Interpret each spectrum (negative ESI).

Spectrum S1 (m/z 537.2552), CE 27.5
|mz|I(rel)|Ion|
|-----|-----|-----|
|59.014|86.62|C2H3O2-|
|71.014|12.81|C3H3O2-|
|73.030|5.40|C3H5O2-|
|85.030|5.00|C4H5O2-|
|89.025|6.00|C3H5O3-|
|101.025|10.10|C4H5O3-|
|105.056|3.00||
|113.025|5.10|C5H5O3-|
|161.046|4.10|C6H9O5-|
|169.015|3.00||
|209.119|5.30|C12H17O3-|
|225.149|6.00|C13H21O3-|
|227.129|25.20|C12H19O4-|
|249.098|5.90|C10H17O7-|
|267.108|6.00|C10H19O8-|
|271.045|3.50|C11H11O8-|
|519.245|6.10|C24H39O12- loss of H2O|
|537.256|100.00|C24H41O13- precursor|
ID: C24H41O13-; most likely C24H42O13 as [M-H]-. No structure assigned.

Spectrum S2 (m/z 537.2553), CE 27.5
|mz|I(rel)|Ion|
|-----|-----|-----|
|57.034|5.20|C3H5O-|
|59.014|69.48|C2H3O2-|
|71.014|79.00|C3H3O2-|
|73.030|11.30|C3H5O2-|
|83.014|6.10|C4H3O2-|
|85.030|18.90|C4H5O2-|
|89.025|81.49|C3H5O3-|
|97.030|5.50|C5H5O2-|
|99.009|8.40|C4H3O3-|
|101.025|50.39|C4H5O3-|
|101.061|6.40|C5H9O2-|
|113.025|24.40|C5H5O3-|
|119.035|18.40|C4H7O4-|
|123.082|6.50|C8H11O-|
|125.025|10.40|C6H5O3-|
|131.035|33.59|C5H7O4-|
|138.069|16.70|C8H10O2-•|
|141.092|10.60|C8H13O2-|
|143.035|6.20|C6H7O4-|
|149.046|25.20|C5H9O5-|
|153.092|22.09|C9H13O2-|
|161.046|12.60|C6H9O5-|
|179.056|7.30|C6H11O6-|
|191.056|18.80|C7H11O6-|
|243.160|33.59|C13H23O4-|
|405.213|100.00|C19H33O9- loss of C5H8O4|
|406.216|12.70||
|537.254|81.79|C24H41O13- precursor|
ID: Ion formula C24H41O13-; adduct and structure open.

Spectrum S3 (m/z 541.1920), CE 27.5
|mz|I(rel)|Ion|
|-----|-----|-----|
|59.014|10.50|C2H3O2-|
|61.988|21.80||
|71.014|2.20|C3H3O2-|
|73.029|2.10|C3H5O2-|
|85.030|3.50|C4H5O2-|
|95.014|2.30|C5H3O2-|
|101.024|1.70||
|108.022|43.09|C6H4O2-•|
|109.030|34.01|C6H5O2-|
|123.009|2.20||
|125.024|1.70||
|139.113|4.70|C9H15O-|
|152.012|52.10|C7H4O4-•|
|153.020|19.70|C7H5O4-|
|167.071|1.60||
|181.123|2.10|C11H17O2-|
|183.103|5.60|C10H15O3-|
|225.113|1.90||
|349.222|1.60||
|479.192|2.00||
|481.170|4.30|C23H29O11- loss of C2H4O2|
|497.204|4.00|C24H33O11- loss of CO2|
|541.191|100.00|C25H33O13- precursor|
ID: Ion formula C25H33O13-; adduct and structure open.

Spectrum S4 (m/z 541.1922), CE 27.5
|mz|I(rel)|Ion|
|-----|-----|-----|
|59.014|5.70|C2H3O2-|
|61.988|16.60||
|69.035|3.30|C4H5O-|
|97.030|3.10|C5H5O2-|
|108.022|2.90||
|123.009|8.00||
|124.017|24.10|C6H4O3-•|
|125.025|53.61|C6H5O3-|
|137.025|2.20||
|149.996|30.69||
|151.004|2.10||
|152.012|3.00||
|168.007|67.29|C7H4O5-•|
|169.014|8.70|C7H5O5-|
|183.139|5.00|C11H19O2-|
|497.203|2.30||
|523.181|2.10||
|541.191|100.00|C25H33O13- precursor|
ID: Ion formula C25H33O13-; adduct and structure open.

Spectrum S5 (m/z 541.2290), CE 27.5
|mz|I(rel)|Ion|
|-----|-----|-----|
|59.014|3.90|C2H3O2-|
|61.988|3.20||
|71.014|3.00|C3H3O2-|
|85.030|1.50|C4H5O2-|
|89.024|1.30|C3H5O3-|
|95.014|1.60|C5H3O2-|
|101.025|2.10|C4H5O3-|
|107.014|3.10||
|111.009|1.90|C5H3O3-|
|113.025|1.30|C5H5O3-|
|123.009|12.00||
|124.018|1.20||
|125.025|13.40|C6H5O3-|
|137.024|1.80|C7H5O3-|
|139.004|3.10||
|140.012|2.40|C6H4O4-•|
|141.020|1.60|C6H5O4-|
|151.004|9.30||
|153.019|1.40|C7H5O4-|
|165.055|1.40|C9H9O3-|
|168.007|2.70|C7H4O5-•|
|169.014|17.00|C7H5O5-|
|181.050|1.60|C9H9O4-|
|183.066|1.10|C9H11O4-|
|211.025|1.80|C9H7O6-|
|271.046|1.40|C11H11O8-|
|313.055|1.50||
|541.228|100.00|C26H37O12- precursor|
ID: Ion formula C26H37O12-; adduct and structure open.

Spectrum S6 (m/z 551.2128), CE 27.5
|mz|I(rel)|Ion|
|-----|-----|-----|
|59.013|14.79||
|59.016|3.90||
|61.987|5.40||
|71.013|7.60||
|89.023|5.70||
|101.023|5.60||
|113.025|3.10||
|137.025|5.50|C7H5O3-|
|139.113|7.70|C9H15O-|
|163.061|4.00|C6H11O5-|
|183.103|21.40|C10H15O3-|
|255.067|5.20|C15H11O4-|
|269.081|5.30||
|299.094|3.10||
|300.100|27.20|C17H16O5-•|
|311.092|6.00|C18H15O5-|
|312.100|9.20||
|315.124|100.00|C18H19O5-|
|316.127|12.60||
|325.114|10.40|C12H21O10-|
|327.124|19.80|C19H19O5-|
|345.135|22.20|C19H21O6-|
ID: Ion formula C27H35O12-; adduct and structure open.
Ranked candidates for C25H32O10 [M+CH3COO]-: Massonianoside B, COc1cc(C2Oc3c(O)cc(CCCO)cc3C2CO)ccc1OC1OC(C)C(O)C(O)C1O: 0.11; COc1cc(C2Oc3c(OC4OC(C)C(O)C(O)C4O)cc(CCCO)cc3C2CO)ccc1O: 0.04; none of these: 0.85

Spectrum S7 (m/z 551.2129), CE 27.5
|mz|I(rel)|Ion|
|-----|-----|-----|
|59.014|30.81|C2H3O2-|
|71.014|19.70|C3H3O2-|
|85.030|4.70|C4H5O2-|
|89.025|15.41|C3H5O3-|
|123.009|4.30||
|124.017|3.60||
|138.033|11.20|C7H6O3-•|
|139.041|4.40|C7H7O3-|
|153.056|10.90|C8H9O3-|
|187.040|5.80|C11H7O3-|
|202.064|4.80|C12H10O3-•|
|233.082|7.80|C13H13O4-|
|327.087|3.90|C18H15O6-|
|341.103|5.40|C19H17O6-|
|355.119|6.20|C20H19O6- loss of C7H16O6|
|358.106|7.90|C19H18O7-•|
|359.113|12.81|C19H19O7- loss of C8H16O5|
|371.113|9.70|C20H19O7- loss of C7H16O5|
|373.129|15.70|C20H21O7- loss of C7H14O5|
|386.137|4.70|C21H22O7-•|
|389.125|5.70|C20H21O8- loss of C7H14O4|
|401.161|9.10|C22H25O7- loss of C5H10O5|
|404.147|8.00|C21H24O8-•|
|405.152|3.80||
|419.171|40.09|C22H27O8- loss of C5H8O4|
|420.175|5.80||
|536.191|6.10|C26H32O12-•|
|551.213|100.00|C27H35O12- precursor|
ID: C27H35O12-; most likely C27H36O12 as [M-H]-. No structure assigned. Class: Lignan glycosides.

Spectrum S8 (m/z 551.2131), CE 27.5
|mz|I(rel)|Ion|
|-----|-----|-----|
|59.014|100.00|C2H3O2-|
|61.988|10.40||
|69.954|3.70||
|71.014|31.91|C3H3O2-|
|73.030|5.60|C3H5O2-|
|85.030|7.70|C4H5O2-|
|89.025|34.50|C3H5O3-|
|101.025|12.20|C4H5O3-|
|113.025|8.20|C5H5O3-|
|131.035|3.90||
|149.046|5.10|C5H9O5-|
|161.046|3.40||
|175.040|4.50|C10H7O3-|
|187.040|4.40|C11H7O3-|
|205.051|5.10|C11H9O4-|
|209.118|4.10|C12H17O3-|
|220.074|6.20||
|225.150|4.80|C13H21O3-|
|227.129|18.51|C12H19O4-|
|235.098|3.70||
|281.125|4.10|C11H21O8-|
|341.103|6.40|C19H17O6-|
|401.160|52.59|C22H25O7- loss of C5H10O5|
|402.163|6.30||
|533.268|4.70||
ID: Ion formula C27H35O12-; adduct and structure open.

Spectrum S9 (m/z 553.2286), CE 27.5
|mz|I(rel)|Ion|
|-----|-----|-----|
|59.014|34.40|C2H3O2-|
|61.988|15.30||
|71.014|20.30|C3H3O2-|
|85.030|7.20|C4H5O2-|
|89.025|12.90|C3H5O3-|
|125.025|6.60|C6H5O3-|
|137.025|25.61|C7H5O3-|
|147.009|8.10||
|148.017|6.70||
|151.040|10.20|C8H7O3-|
|163.040|21.30|C9H7O3-|
|165.019|26.49|C8H5O4-|
|177.056|10.60|C10H9O3-|
|179.035|15.41|C9H7O4-|
|180.043|26.20|C9H8O4-•|
|181.051|15.60|C9H9O4-|
|194.058|8.50|C10H10O4-•|
|195.066|38.70|C10H11O4-|
|225.077|8.00|C11H13O5-|
|327.146|12.10|C16H23O7-|
|391.139|8.60|C20H23O8- loss of C7H14O4|
|403.176|9.80|C22H27O7- loss of C5H10O5|
|406.163|16.80|C21H26O8-•|
|421.187|77.88|C22H29O8- loss of C5H8O4|
|422.191|9.90||
|505.208|57.71|C26H33O10- loss of CH4O2|
|506.212|7.60||
|553.228|100.00|C27H37O12- precursor|
ID: Ion formula C27H37O12-; adduct and structure open. Class: Lignan glycosides.

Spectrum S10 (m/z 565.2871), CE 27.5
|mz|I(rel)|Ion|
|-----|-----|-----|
|59.014|100.00|C2H3O2-|
|61.988|5.20||
|71.014|47.19|C3H3O2-|
|73.030|10.80|C3H5O2-|
|83.014|5.80|C4H3O2-|
|85.030|14.90|C4H5O2-|
|89.025|43.60|C3H5O3-|
|99.009|5.70|C4H3O3-|
|101.025|41.50|C4H5O3-|
|113.025|18.20|C5H5O3-|
|119.035|8.50|C4H7O4-|
|131.035|43.41|C5H7O4-|
|143.035|3.20||
|149.046|24.90|C5H9O5-|
|161.046|10.30|C6H9O5-|
|179.056|9.70|C6H11O6-|
|191.056|14.10|C7H11O6-|
|329.103|13.20||
|373.223|55.52|C19H33O7- loss of C7H12O6|
|374.227|7.50||
|388.117|3.40||
|403.140|22.80||
|505.265|33.30|C24H41O11- loss of C2H4O2|
|506.268|6.00||
ID: Ion formula C26H45O13-; adduct and structure open.

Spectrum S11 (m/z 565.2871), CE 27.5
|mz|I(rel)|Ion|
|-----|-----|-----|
|57.035|5.10|C3H5O-|
|59.014|100.00|C2H3O2-|
|61.988|55.52||
|71.014|54.10|C3H3O2-|
|73.030|19.49|C3H5O2-|
|83.014|7.80|C4H3O2-|
|85.030|29.10|C4H5O2-|
|89.025|13.31|C3H5O3-|
|99.009|8.80|C4H3O3-|
|101.025|34.59|C4H5O3-|
|113.025|23.40|C5H5O3-|
|116.929|6.70||
|119.035|4.80|C4H7O4-|
|125.025|4.50|C6H5O3-|
|131.035|37.99|C5H7O4-|
|133.051|5.20|C5H9O4-|
|159.031|3.90||
|161.046|20.20|C6H9O5-|
|227.129|13.20|C12H19O4-|
|269.140|3.90||
|287.150|16.60|C14H23O6-|
|295.104|5.20|C11H19O9-|
|373.223|78.52|C19H33O7- loss of C7H12O6|
|374.226|8.20||
|417.213|5.10|C20H33O9- loss of C6H12O4|
|449.202|4.50|C20H33O11- loss of C6H12O2|
|505.266|40.89|C24H41O11- loss of C2H4O2|
|506.270|5.90||
ID: Ion formula C26H45O13-; adduct and structure open.

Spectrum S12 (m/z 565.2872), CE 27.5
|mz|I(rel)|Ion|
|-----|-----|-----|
|59.014|53.22|C2H3O2-|
|61.988|4.70||
|71.014|40.89|C3H3O2-|
|73.030|13.50|C3H5O2-|
|83.014|6.20|C4H3O2-|
|85.030|19.49|C4H5O2-|
|89.024|12.10|C3H5O3-|
|99.009|7.40|C4H3O3-|
|101.025|33.50|C4H5O3-|
|113.025|15.80|C5H5O3-|
|131.035|22.90|C5H7O4-|
|161.046|13.40|C6H9O5-|
|373.223|100.00|C19H33O7- loss of C7H12O6|
|374.226|12.60||
|505.265|49.51|C24H41O11- loss of C2H4O2|
|506.268|8.00||
ID: C26H45O13-; most likely C24H42O11 as [M+CH3COO]-. No structure assigned.

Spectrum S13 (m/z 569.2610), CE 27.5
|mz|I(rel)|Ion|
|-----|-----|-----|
|59.014|8.60|C2H3O2-|
|61.988|7.50||
|71.014|4.80|C3H3O2-|
|85.030|2.10|C4H5O2-|
|88.988|1.60|C2HO4-|
|89.025|1.70|C3H5O3-|
|95.014|2.20|C5H3O2-|
|101.025|2.70|C4H5O3-|
|107.014|3.40||
|111.009|2.20|C5H3O3-|
|113.025|1.70|C5H5O3-|
|123.009|15.20||
|124.018|1.70||
|125.025|18.80|C6H5O3-|
|136.989|1.50||
|138.056|8.30||
|139.004|4.00||
|140.012|3.00|C6H4O4-•|
|141.019|1.90|C6H5O4-|
|151.004|11.50||
|168.007|5.10|C7H4O5-•|
|169.014|26.61|C7H5O5-|
|170.018|1.40||
|211.025|5.50|C9H7O6-|
|227.129|2.60|C12H19O4-|
|271.046|5.70|C11H11O8-|
|313.056|1.40|C13H13O9-|
|569.261|100.00|C28H41O12- precursor|
ID: Ion formula C28H41O12-; adduct and structure open.

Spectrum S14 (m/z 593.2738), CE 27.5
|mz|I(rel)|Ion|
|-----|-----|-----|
|61.988|6.70||
|78.959|59.81|O3P-|
|96.970|12.00|H2O4P-|
|152.996|93.02|C3H6O5P-|
|223.001|9.00|C6H8O7P-|
|241.012|25.39|C6H10O8P-|
|277.217|44.90|C18H29O2-|
|278.220|5.40||
|315.049|14.20|C9H16O10P-|
|593.273|100.00|C27H46O12P- precursor|
ID: Fragments are those of a lysophosphatidylinositol. Mass fits LPI 18:3, C27H47O12P, as [M-H]-.

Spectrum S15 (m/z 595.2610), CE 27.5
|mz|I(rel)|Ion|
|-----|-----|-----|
|59.014|68.12|C2H3O2-|
|71.014|18.20|C3H3O2-|
|73.030|12.70|C3H5O2-|
|83.014|4.00|C4H3O2-|
|85.030|5.20|C4H5O2-|
|89.025|13.50|C3H5O3-|
|101.025|15.00|C4H5O3-|
|113.025|9.50|C5H5O3-|
|119.035|5.90|C4H7O4-|
|125.025|3.00|C6H5O3-|
|143.035|3.20|C6H7O4-|
|161.046|3.10|C6H9O5-|
|163.061|6.90|C6H11O5-|
|179.056|2.70||
|209.119|3.40|C12H17O3-|
|225.150|3.80|C13H21O3-|
|227.129|18.20|C12H19O4-|
|269.139|2.10||
|287.149|2.60||
|325.114|6.80|C12H21O10-|
|367.124|2.80|C14H23O11-|
|577.250|3.90|C26H41O14- loss of H2O|
|595.261|100.00|C26H43O15- precursor|
ID: C26H43O15-; most likely C26H44O15 as [M-H]-. No structure assigned.

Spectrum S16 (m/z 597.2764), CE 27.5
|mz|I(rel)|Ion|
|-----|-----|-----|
|59.014|68.51|C2H3O2-|
|71.014|18.70|C3H3O2-|
|73.030|15.30|C3H5O2-|
|83.014|3.80|C4H3O2-|
|85.030|7.20|C4H5O2-|
|87.009|2.40||
|89.025|16.30|C3H5O3-|
|101.025|17.10|C4H5O3-|
|113.025|7.40|C5H5O3-|
|119.035|4.70|C4H7O4-|
|147.067|3.10|C6H11O4-|
|165.077|14.00|C6H13O5-|
|189.077|2.20||
|209.118|4.40|C12H17O3-|
|225.149|3.60|C13H21O3-|
|227.129|19.49|C12H19O4-|
|309.119|2.70||
|327.131|6.80|C12H23O10-|
|579.268|4.40|C26H43O14- loss of H2O|
|597.276|100.00|C26H45O15- precursor|
ID: C26H45O15-; most likely C26H46O15 as [M-H]-. No structure assigned.

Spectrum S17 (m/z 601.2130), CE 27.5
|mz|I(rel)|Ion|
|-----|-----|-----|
|59.014|24.80|C2H3O2-|
|61.988|79.39||
|71.014|6.30|C3H3O2-|
|89.025|4.80|C3H5O3-|
|101.025|4.20|C4H5O3-|
|123.009|6.10||
|125.025|86.62|C6H5O3-|
|150.032|7.60||
|151.004|7.10||
|165.055|6.70|C9H9O3-|
|168.007|14.10|C7H4O5-•|
|169.014|93.21|C7H5O5-|
|170.018|4.10||
|181.051|4.70|C9H9O4-|
|195.067|4.60|C10H11O4-|
|207.139|4.30|C13H19O2-|
|209.119|8.90|C12H17O3-|
|211.025|47.71|C9H7O6-|
|225.150|4.90|C13H21O3-|
|227.130|4.20|C12H19O4-|
|269.139|11.00|C14H21O5-|
|271.046|59.42|C11H11O8-|
|272.048|4.00||
|331.067|15.30|C13H15O10-|
|449.203|15.91|C20H33O11- loss of C7H4O4|
|539.213|13.50|C26H35O12- loss of CH2O3|
|557.225|20.80|C26H37O13- loss of CO2|
|601.214|100.00|C27H37O15- precursor|
ID: Ion formula C27H37O15-; adduct and structure open.

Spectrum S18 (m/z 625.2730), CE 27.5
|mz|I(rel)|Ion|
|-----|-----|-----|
|59.014|26.29|C2H3O2-|
|61.988|3.40||
|71.014|18.70|C3H3O2-|
|73.030|4.60|C3H5O2-|
|83.050|5.50|C5H7O-|
|85.030|5.30|C4H5O2-|
|87.009|4.40|C3H3O3-|
|89.025|13.79|C3H5O3-|
|101.025|13.60|C4H5O3-|
|113.025|6.80|C5H5O3-|
|119.035|5.00|C4H7O4-|
|125.025|6.00|C6H5O3-|
|161.046|3.90||
|163.113|5.50|C11H15O-|
|179.056|3.40||
|209.118|100.00|C12H17O3-|
|210.122|8.00||
|227.129|24.19|C12H19O4-|
|235.082|3.70||
|287.150|4.00|C14H23O6-|
|397.135|32.50|C15H25O12-|
|398.140|4.00||
|415.146|18.60|C15H27O13-|
|625.272|17.80|C27H45O16- precursor|
ID: Ion formula C27H45O16-; adduct and structure open.

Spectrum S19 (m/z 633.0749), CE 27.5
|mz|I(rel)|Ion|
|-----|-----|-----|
|125.025|4.10|C6H5O3-|
|169.014|4.20|C7H5O5-|
|185.025|3.30||
|201.019|4.00||
|203.035|3.30||
|229.014|7.50||
|231.030|3.20||
|249.040|4.10|C12H9O6-|
|257.009|5.80||
|275.020|13.40|C13H7O7-|
|283.996|3.20||
|300.999|100.00||
|302.003|8.80||
|633.075|45.00|C27H21O18- precursor|
ID: C27H21O18-; most likely C27H22O18 as [M-H]-. No structure assigned. Class: Tannins.

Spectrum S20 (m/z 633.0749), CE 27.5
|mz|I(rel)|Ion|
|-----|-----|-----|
|125.025|4.10|C6H5O3-|
|169.014|4.20|C7H5O5-|
|185.025|3.30||
|201.019|4.00||
|203.035|3.30||
|229.014|7.50||
|231.030|3.20||
|249.040|4.10|C12H9O6-|
|257.009|5.80||
|275.020|13.40|C13H7O7-|
|283.996|3.20||
|300.999|100.00||
|302.003|8.80||
|633.075|45.00|C27H21O18- precursor|
ID: C27H21O18-; most likely C27H22O18 as [M-H]-. No structure assigned.

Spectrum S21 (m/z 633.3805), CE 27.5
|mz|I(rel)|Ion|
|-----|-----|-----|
|61.988|4.20||
|117.035|25.00|C8H5O-|
|119.050|9.50|C8H7O-|
|145.030|82.81|C9H5O2-|
|146.033|4.00||
|160.842|4.90||
|162.839|8.40||
|163.040|6.50|C9H7O3-|
|471.348|23.80|C30H47O4- loss of C9H6O3|
|472.351|5.10||
|633.381|100.00|C39H53O7- precursor|
ID: C39H53O7-; most likely C39H54O7 as [M-H]-. No structure assigned.
Ranked candidates for C39H54O7 [M-H]-: 3-O-trans-p-coumaroyltormentic acid, CC1CCC2(C(=O)O)CCC3(C)C(=CCC4C5(C)CC(O)C(OC(=O)C=Cc6ccc(O)cc6)C(C)(C)C5CCC43C)C2C1(C)O: 0.18; 3-O-Coumaroylarjunolic acid, CC1(C)CCC2(C(=O)O)CCC3(C)C(=CCC4C5(C)CC(O)C(OC(=O)C=Cc6ccc(O)cc6)C(C)(CO)C5CCC43C)C2C1: 0.04; CC12C=C3CC(=O)C4C(C)(COC(=O)C=Cc5ccc(O)cc5)C(O)CCC4(C)C3CCC1C1(C)CCC(O)C(C)(CO)C1CC2: 0.03; none of these: 0.75

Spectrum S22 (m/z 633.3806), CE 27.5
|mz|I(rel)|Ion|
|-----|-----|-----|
|116.929|5.10||
|133.030|23.90|C8H5O2-|
|134.038|2.30||
|135.046|7.00|C8H7O2-|
|137.024|2.50||
|161.025|74.61|C9H5O3-|
|162.028|3.40||
|469.332|10.80|C30H45O4- loss of C9H8O3|
|633.381|100.00|C39H53O7- precursor|
ID: C39H53O7-; most likely C39H54O7 as [M-H]-. No structure assigned. Class: Prenol lipids.

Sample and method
Source given for the study: Quercus aliena var. acutiserrata
Mass spectrometer: Q Exactive
Study: Reference metabolome of Quercus aliena var. acutiserrata, several tissues, redundant spectra removed
